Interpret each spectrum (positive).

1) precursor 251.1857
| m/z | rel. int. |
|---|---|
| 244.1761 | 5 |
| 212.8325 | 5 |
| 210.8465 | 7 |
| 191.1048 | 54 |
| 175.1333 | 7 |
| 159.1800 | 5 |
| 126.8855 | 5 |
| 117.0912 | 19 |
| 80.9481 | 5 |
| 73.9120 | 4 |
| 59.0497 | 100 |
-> C12H27O5+; most likely C12H26O5 as [M+H]+. No structure assigned. Class: Organooxygen compounds. Retention time: 165 s.
Chance of each structure for C12H26O5 [M+H]+: Tetrapropylene glycol, CC(O)COC(C)COC(C)COC(C)CO (52%); CC(O)COC(C)COCC(C)OCC(C)O (5%); 1-[2-[2-(2-hydroxypropoxy)propoxy]propoxy]propan-2-ol, CC(O)COCC(C)OCC(C)OCC(C)O (5%); CC(O)COCC(C)OC(C)COCC(C)O (5%); not listed (33%)
Annotated peaks: 59.0497 = C3H7O+; 117.0912 = C6H13O2+; 175.1333 = C9H19O3+

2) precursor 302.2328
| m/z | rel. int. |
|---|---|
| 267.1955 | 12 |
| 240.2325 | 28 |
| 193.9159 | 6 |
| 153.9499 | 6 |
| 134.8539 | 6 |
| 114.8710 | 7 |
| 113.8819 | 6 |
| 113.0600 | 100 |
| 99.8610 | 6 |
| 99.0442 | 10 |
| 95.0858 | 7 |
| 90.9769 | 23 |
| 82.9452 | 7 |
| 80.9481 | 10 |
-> Composition C16H32NO4+; not identified further. Retention time: 258 s.
Annotated peaks: 95.0858 = C7H11+; 99.0442 = C5H7O2+; 113.0600 = C6H9O2+; 240.2325 = C15H30NO+; 267.1955 = C16H27O3+

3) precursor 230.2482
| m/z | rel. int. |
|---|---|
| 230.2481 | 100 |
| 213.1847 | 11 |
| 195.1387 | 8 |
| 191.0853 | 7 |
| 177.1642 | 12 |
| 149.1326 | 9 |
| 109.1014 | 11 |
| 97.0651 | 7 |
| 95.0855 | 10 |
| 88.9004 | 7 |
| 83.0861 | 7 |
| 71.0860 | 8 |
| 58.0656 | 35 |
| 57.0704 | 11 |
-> C14H32NO+; most likely C14H31NO as [M+H]+. No structure assigned. Retention time: 275 s.
Annotated peaks: 57.0704 = C4H9+; 58.0656 = C3H8N+; 71.0860 = C5H11+; 83.0861 = C6H11+; 95.0855 = C7H11+; 109.1014 = C8H13+; 230.2481 = C14H32NO+ precursor

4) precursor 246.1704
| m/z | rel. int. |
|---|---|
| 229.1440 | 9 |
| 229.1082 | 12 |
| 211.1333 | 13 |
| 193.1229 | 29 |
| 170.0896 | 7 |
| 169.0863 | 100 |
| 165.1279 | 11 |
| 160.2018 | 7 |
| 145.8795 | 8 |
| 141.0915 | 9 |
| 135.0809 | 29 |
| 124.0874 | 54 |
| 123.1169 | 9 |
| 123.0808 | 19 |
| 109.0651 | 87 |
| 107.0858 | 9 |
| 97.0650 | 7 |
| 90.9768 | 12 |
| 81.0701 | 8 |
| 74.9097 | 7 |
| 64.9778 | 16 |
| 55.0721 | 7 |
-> C12H24NO4+; most likely C12H20O4 as [M+NH4]+. No structure assigned. Retention time: 179 s.
Annotated peaks: 81.0701 = C6H9+; 97.0650 = C6H9O+; 107.0858 = C8H11+; 109.0651 = C7H9O+; 123.0808 = C8H11O+; 123.1169 = C9H15+; 135.0809 = C9H11O+; 141.0915 = C8H13O2+; 165.1279 = C11H17O+; 169.0863 = C9H13O3+; 193.1229 = C12H17O2+; 211.1333 = C12H19O3+; 229.1440 = C12H21O4+

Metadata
Source: Homo sapiens
MS platform: Q Exactive
Material: serum
Dataset: U19 T1000 Serum Untargeted Metabolomics
Keywords: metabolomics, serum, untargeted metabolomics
